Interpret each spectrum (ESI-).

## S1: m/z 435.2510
strong (>30%): 267.2328 [C17H31O2- loss of C4H9O5P]
medium (5-30%): 78.9577 [O3P-] 110.9837 [CH4O4P-] 167.0106 [C4H8O5P-] 209.0790 216.9891 241.0722 435.2507 [C21H40O7P- (precursor)]
weak (<5%): 185.0203 202.9926 214.9918 224.7557 230.9850 240.9896 250.9928 266.9869 268.2366 374.9912
Interpretation: Likely formula C21H41O7P ([M-H]-, ion C21H40O7P-). Class: Glycerophospholipids. Estimated probability 0.94. RT 5.9 min. Collision energy 40.
Possible structures for C21H41O7P [M-H]- (probability): CCCCCCCC=CCCCCCCCC(=O)OCC(O)COP(=O)(O)OC (in silico): 0.13; something else: 0.87

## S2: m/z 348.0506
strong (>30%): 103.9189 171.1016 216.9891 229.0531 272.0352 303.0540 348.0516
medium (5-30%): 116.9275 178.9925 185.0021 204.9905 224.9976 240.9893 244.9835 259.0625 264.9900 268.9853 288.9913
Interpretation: Unknown. RT 5.9 min. Collision energy 40.

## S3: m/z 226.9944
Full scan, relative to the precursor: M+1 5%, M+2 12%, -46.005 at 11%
strong (>30%): 92.9945 [C3F3- loss of C2H2F4O2] 142.9915 [C4F5- loss of CH2F2O2] 162.9979 [C4HF6- loss of CHFO2]
medium (5-30%): 68.9944 [CF3- loss of C4H2F4O2] 130.9823 158.9765 181.0086 206.9874 [C5HF6O2- loss of HF] 226.9935 [C5H2F7O2- (precursor)]
weak (<5%): 62.9875 128.9950 140.9949 159.0048 166.9939 178.9922 [C4HF6O- loss of CHFO] 187.0003 207.0072 219.8115
Interpretation: Ion formula C5H2F7O2-; adduct and structure open. Estimated probability 0.99. RT 5.6 min. Collision energy 40.

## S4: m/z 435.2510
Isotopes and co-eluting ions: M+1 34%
strong (>30%): 267.2328 [C17H31O2- loss of C4H9O5P] 435.2556
medium (5-30%): 78.9578 [O3P-] 110.9840 [CH4O4P-] 167.0108 [C4H8O5P-]
weak (<5%): 268.2355
Interpretation: Lipid LPA 18:1 (C21H41O7P, [M-H]-); chains and positions are not fixed. Estimated probability 0.93. RT 5.7 min. Collision energy 40.

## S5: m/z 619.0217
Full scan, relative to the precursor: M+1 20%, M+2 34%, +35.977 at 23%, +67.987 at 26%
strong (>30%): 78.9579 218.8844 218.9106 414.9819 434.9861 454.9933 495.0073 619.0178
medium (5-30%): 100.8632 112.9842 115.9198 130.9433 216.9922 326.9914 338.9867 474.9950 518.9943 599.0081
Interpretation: Unassigned. RT 6.9 min. Collision energy 40.

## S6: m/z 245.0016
strong (>30%): 180.9886 [C4H2F4NaO2- loss of C2H2F2] 204.9891
medium (5-30%): 68.9945 128.9946 176.9964 [C4H2F5O2- loss of C2H2FNa] 177.0545 178.9916 [C4HF6O- loss of C2H3NaO] 216.9886 224.9957 [C6H3F5NaO2- loss of HF] 245.0046
weak (<5%): 133.0646 154.9917 156.9896 [C2H2F4NaO2- loss of C4H2F2] 184.9844 185.0022 197.0024 219.1839 227.1286
Interpretation: Ion formula C6H4F6NaO2-; adduct and structure open. This ion alone may not settle the call. Estimated probability 0.97. RT 5.9 min. Collision energy 40.

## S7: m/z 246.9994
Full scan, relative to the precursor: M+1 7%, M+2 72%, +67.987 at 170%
strong (>30%): 178.9918 206.9868 226.9926 [C8HF6O- loss of HF] 246.9999 [C8H2F7O- (precursor)]
medium (5-30%): 116.9270 130.9915 140.9948 176.9959 [C7HF4O- loss of CHF3] 179.0270 179.0703 180.0345 198.9984 200.8804
weak (<5%): 99.9245 110.9745 161.0014 178.9485 180.9889 [C4F7- loss of C4H2O]
Interpretation: Likely formula C8H3F7O ([M-H]-, ion C8H2F7O-). Estimated probability 0.97. RT 6.5 min. Collision energy 40.

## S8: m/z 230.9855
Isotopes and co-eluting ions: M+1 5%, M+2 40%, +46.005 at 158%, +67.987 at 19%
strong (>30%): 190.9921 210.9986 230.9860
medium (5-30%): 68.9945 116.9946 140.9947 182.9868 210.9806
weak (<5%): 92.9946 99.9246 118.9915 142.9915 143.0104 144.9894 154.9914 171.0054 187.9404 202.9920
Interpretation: Unassigned. RT 6.0 min. Collision energy 40.

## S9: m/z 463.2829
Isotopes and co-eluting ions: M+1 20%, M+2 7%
strong (>30%): 295.2639 [C19H35O2- loss of C4H9O5P]
medium (5-30%): 78.9578 [O3P-] 463.2853 [C23H44O7P- (precursor)]
weak (<5%): 110.9841 185.0218 222.1664 267.2340 296.2679 445.2104
Interpretation: Likely formula C23H45O7P ([M-H]-, ion C23H44O7P-). Class: Glycerophospholipids. Estimated probability 0.94. RT 5.7 min. Collision energy 40.

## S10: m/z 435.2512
strong (>30%): 267.2328 [C17H31O2- loss of C4H9O5P]
medium (5-30%): 78.9577 [O3P-] 110.9841 [CH4O4P-] 220.0190 290.9811 435.2516 [C21H40O7P- (precursor)]
weak (<5%): 167.0106 [C4H8O5P-] 202.9922 216.9886 222.9983 240.9886 250.9933 266.9865 268.2367 270.9991 354.9868 374.9912 394.9977
Interpretation: Likely formula C21H41O7P ([M-H]-, ion C21H40O7P-). Estimated probability 0.96. RT 6.1 min. Collision energy 40.
Possible structures for C21H41O7P [M-H]- (probability): CCCCCCCC=CCCCCCCCC(=O)OCC(O)COP(=O)(O)OC (in silico): 0.13; something else: 0.87

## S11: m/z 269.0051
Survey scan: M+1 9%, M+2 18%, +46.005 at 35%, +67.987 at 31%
strong (>30%): 116.9945 [C5F3- loss of C2H4F4O3] 144.9893 164.9959 [C6HF4O- loss of CH3F3O2] 185.0023
medium (5-30%): 92.9944 [C3F3- loss of C4H4F4O3] 108.9894 [C3F3O- loss of C4H4F4O2] 116.9272 137.0003 154.9913 [C5F5- loss of C2H4F2O3] 172.8849 182.9866 200.8798 205.0089 [C6H3F6O- loss of CHFO2] 220.9843 [C6F7O- loss of CH4O2] 221.7998 228.9891 248.9738 269.0090
Interpretation: Ion formula C7H4F7O3-; adduct and structure open. Estimated probability 0.90. RT 5.6 min. Collision energy 40.

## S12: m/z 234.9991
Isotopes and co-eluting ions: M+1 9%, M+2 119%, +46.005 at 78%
strong (>30%): 128.9946 166.9918 194.9871 214.9931 [C7HF6O- loss of HF] 235.0010 [C7H2F7O- (precursor)]
medium (5-30%): 68.9944 [CF3- loss of C6H2F4O] 87.9240 92.9946 [C3F3- loss of C4H2F4O] 102.9474 103.9189 116.9945 [C5F3- loss of C2H2F4O] 144.9891 146.9376 151.0163 178.9916 186.9987 195.0064 206.9876
Interpretation: Ion formula C7H2F7O-; adduct and structure open. This ion alone may not settle the call. Estimated probability 0.92. RT 5.9 min. Collision energy 40.

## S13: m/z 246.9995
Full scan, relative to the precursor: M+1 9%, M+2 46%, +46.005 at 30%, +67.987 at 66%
strong (>30%): 178.9917 246.9998 [C8H2F7O- (precursor)]
medium (5-30%): 110.9746 116.9273 140.9946 180.0340 190.0986 198.9983 206.9868 226.9926 [C8HF6O- loss of HF]
weak (<5%): 99.9245 108.9894 [C3F3O- loss of C5H2F4] 130.9912 150.9533 178.9479 179.0261 180.9887 [C4F7- loss of C4H2O] 200.8807
Interpretation: Likely formula C8H3F7O ([M-H]-, ion C8H2F7O-). Estimated probability 0.97. RT 6.6 min. Collision energy 40.

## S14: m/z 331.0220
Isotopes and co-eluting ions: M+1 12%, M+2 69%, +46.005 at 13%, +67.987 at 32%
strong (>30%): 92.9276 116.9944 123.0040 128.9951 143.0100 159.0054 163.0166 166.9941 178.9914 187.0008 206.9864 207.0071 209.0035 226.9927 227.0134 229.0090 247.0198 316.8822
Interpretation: Unassigned. RT 5.6 min. Collision energy 40.

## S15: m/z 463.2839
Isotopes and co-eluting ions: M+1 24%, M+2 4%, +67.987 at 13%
strong (>30%): 295.2640 [C19H35O2- loss of C4H9O5P]
medium (5-30%): 463.2823 [C23H44O7P- (precursor)]
weak (<5%): 78.9577 110.9840 185.0209 296.2676
Interpretation: Likely formula C23H45O7P ([M-H]-, ion C23H44O7P-). Class: Glycerophospholipids. Estimated probability 0.94. RT 6.6 min. Collision energy 40.

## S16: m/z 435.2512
strong (>30%): 267.2329 [C17H31O2- loss of C4H9O5P]
medium (5-30%): 78.9577 [O3P-] 110.9841 [CH4O4P-] 167.0105 [C4H8O5P-] 240.9885 266.9868 290.9839 310.9897 374.9839 394.9951 415.0001 435.2516 [C21H40O7P- (precursor)]
weak (<5%): 202.9919 216.9887 250.9910 326.9843 330.9966 354.9869
Interpretation: Likely formula C21H41O7P ([M-H]-, ion C21H40O7P-). Class: Glycerophospholipids. Estimated probability 0.96. RT 6.3 min. Collision energy 40.
Possible structures for C21H41O7P [M-H]- (probability): CCCCCCCC=CCCCCCCCC(=O)OCC(O)COP(=O)(O)OC (in silico): 0.13; something else: 0.87

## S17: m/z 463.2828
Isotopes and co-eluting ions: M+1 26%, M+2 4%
strong (>30%): 295.2642 [C19H35O2- loss of C4H9O5P]
medium (5-30%): 463.2831 [C23H44O7P- (precursor)]
weak (<5%): 78.9578 110.9841 185.0210 296.2675
Interpretation: Likely formula C23H45O7P ([M-H]-, ion C23H44O7P-). Class: Glycerophospholipids. Estimated probability 0.94. RT 5.9 min. Collision energy 40.

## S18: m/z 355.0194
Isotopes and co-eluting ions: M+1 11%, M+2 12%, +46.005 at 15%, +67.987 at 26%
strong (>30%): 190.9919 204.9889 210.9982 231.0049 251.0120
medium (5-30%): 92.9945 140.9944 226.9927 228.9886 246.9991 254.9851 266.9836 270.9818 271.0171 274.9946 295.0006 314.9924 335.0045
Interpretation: No confident match or formula. RT 6.0 min. Collision energy 40.

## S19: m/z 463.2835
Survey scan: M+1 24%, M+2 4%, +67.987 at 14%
strong (>30%): 295.2642 [C19H35O2- loss of C4H9O5P]
medium (5-30%): 463.2828 [C23H44O7P- (precursor)]
weak (<5%): 78.9578 110.9840 185.0210 267.1966 [C16H27O3- loss of C7H17O4P] 296.2675
Interpretation: Likely formula C23H45O7P ([M-H]-, ion C23H44O7P-). Class: Glycerophospholipids. Estimated probability 0.94. RT 6.7 min. Collision energy 40.

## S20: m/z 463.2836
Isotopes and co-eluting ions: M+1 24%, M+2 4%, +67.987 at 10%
strong (>30%): 295.2643 [C19H35O2- loss of C4H9O5P]
medium (5-30%): 463.2829 [C23H44O7P- (precursor)]
weak (<5%): 78.9578 110.9840 185.0214 296.2680
Interpretation: Likely formula C23H45O7P ([M-H]-, ion C23H44O7P-). Estimated probability 0.94. RT 6.2 min. Collision energy 40.

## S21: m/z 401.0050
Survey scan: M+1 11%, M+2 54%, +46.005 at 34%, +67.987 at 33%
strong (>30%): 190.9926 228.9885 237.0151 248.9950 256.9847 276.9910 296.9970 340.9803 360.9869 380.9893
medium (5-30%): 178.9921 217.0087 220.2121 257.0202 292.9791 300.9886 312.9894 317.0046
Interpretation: Not annotated. RT 6.2 min. Collision energy 40.

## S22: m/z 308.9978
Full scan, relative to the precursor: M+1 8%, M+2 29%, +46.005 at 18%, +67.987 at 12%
strong (>30%): 204.9888 224.9951 [C6H3F5NaO2- loss of CH2F2O2] 308.9987 [C7H5F7NaO4- (precursor)]
medium (5-30%): 104.9525 154.9920 176.9961 [C4H2F5O2- loss of C3H3F2NaO2] 200.9965 [C6H2F5O2- loss of CH3F2NaO2] 219.2486 228.9907 240.9866 241.0109 [C6H4F7O2- loss of CHNaO2] 245.0045 [C5H4F7O3- loss of C2HNaO] 248.9996 268.9810 288.9886 [C7H4F6NaO4- loss of HF]
weak (<5%): 128.9947 180.9897 221.0028 [C6H3F6O2- loss of CH2FNaO2]
Interpretation: Ion formula C7H5F7NaO4-; adduct and structure open. This ion alone may not settle the call. Estimated probability 0.91. RT 5.8 min. Collision energy 40.

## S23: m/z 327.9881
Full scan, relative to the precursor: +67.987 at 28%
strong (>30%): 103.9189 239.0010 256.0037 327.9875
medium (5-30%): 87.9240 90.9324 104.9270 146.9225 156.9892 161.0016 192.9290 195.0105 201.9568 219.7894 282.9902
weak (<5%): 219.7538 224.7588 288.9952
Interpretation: No confident match or formula. RT 5.8 min. Collision energy 40.

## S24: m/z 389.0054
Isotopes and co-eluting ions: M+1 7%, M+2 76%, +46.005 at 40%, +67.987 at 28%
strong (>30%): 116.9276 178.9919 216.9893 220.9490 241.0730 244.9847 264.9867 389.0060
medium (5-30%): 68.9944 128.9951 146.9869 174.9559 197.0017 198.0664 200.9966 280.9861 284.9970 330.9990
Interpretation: Not annotated. RT 5.9 min. Collision energy 40.

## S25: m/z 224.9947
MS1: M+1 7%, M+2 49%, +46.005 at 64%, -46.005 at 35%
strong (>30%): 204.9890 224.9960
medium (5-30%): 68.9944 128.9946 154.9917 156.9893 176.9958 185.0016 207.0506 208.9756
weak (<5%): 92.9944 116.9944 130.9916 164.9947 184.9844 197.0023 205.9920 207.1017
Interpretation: No annotation. RT 6.0 min. Collision energy 40.

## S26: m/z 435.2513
strong (>30%): 267.2329 [C17H31O2- loss of C4H9O5P]
medium (5-30%): 78.9578 [O3P-] 219.1858 290.9849 311.9745 326.9834 374.9829 394.9846 414.9865 435.2518 [C21H40O7P- (precursor)]
weak (<5%): 110.9840 [CH4O4P-] 167.0105 [C4H8O5P-] 185.0210 218.9861 240.9878 268.2368 328.9816 354.9770
Interpretation: Likely formula C21H41O7P ([M-H]-, ion C21H40O7P-). Class: Glycerophospholipids. Estimated probability 0.93. RT 6.6 min. Collision energy 40.
Possible structures for C21H41O7P [M-H]- (probability): CCCCCCCC=CCCCCCCCC(=O)OCC(O)COP(=O)(O)OC (in silico): 0.13; something else: 0.87

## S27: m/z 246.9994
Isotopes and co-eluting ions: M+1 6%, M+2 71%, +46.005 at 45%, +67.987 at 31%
strong (>30%): 178.9918 206.9868 226.9931 [C8HF6O- loss of HF] 247.0002 [C8H2F7O- (precursor)]
medium (5-30%): 78.9578 92.9945 [C3F3- loss of C5H2F4O] 116.9273 128.9947 130.9915 140.9945 176.9967 [C7HF4O- loss of CHF3] 198.9984 207.0067
weak (<5%): 116.9946 [C5F3- loss of C3H2F4O] 156.9900 159.0045 161.0013 187.0009
Interpretation: Likely formula C8H3F7O ([M-H]-, ion C8H2F7O-). Estimated probability 0.90. RT 6.1 min. Collision energy 40.
Possible structures for C8H3F7O [M-H]- (probability): 4-fluoro-3,5-bis(trifluoromethyl)phenol, Oc1cc(C(F)(F)F)c(F)c(C(F)(F)F)c1: 0.10; 2-fluoro-3,5-bis(trifluoromethyl)phenol, Oc1cc(C(F)(F)F)cc(C(F)(F)F)c1F: 0.08; 3-fluoro-4,5-bis(trifluoromethyl)phenol, Oc1cc(F)c(C(F)(F)F)c(C(F)(F)F)c1: 0.07; 2-fluoro-3,4-bis(trifluoromethyl)phenol, Oc1ccc(C(F)(F)F)c(C(F)(F)F)c1F: 0.04; 3-fluoro-2,5-bis(trifluoromethyl)phenol, Oc1cc(C(F)(F)F)cc(F)c1C(F)(F)F: 0.04; something else: 0.67

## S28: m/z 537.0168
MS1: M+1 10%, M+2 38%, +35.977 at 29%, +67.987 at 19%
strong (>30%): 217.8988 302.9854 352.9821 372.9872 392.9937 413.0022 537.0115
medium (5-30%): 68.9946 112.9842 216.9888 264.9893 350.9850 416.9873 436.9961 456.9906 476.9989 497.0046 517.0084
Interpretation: Unknown. RT 6.6 min. Collision energy 40.

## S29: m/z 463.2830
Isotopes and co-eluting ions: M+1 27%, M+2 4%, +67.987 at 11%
strong (>30%): 295.2641 [C19H35O2- loss of C4H9O5P]
medium (5-30%): 463.2824 [C23H44O7P- (precursor)]
weak (<5%): 78.9577 110.9838 185.0208 296.2669
Interpretation: Likely formula C23H45O7P ([M-H]-, ion C23H44O7P-). Class: Glycerophospholipids. Estimated probability 0.94. RT 6.0 min. Collision energy 40.

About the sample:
Species: Edwardsiella tarda
Mass spectrometer: Agilent 6470A
Preparation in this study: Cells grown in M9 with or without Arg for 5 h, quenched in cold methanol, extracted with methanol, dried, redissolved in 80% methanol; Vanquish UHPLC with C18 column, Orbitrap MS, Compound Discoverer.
Material: Bacterial cells
Strain: ATCC 15947
Treatment: control (no arginine)
Time: 5 h
Medium: M9 minimal medium
Data set: Impact of Exogenous Arginine Addition on the Bacterial Metabolome
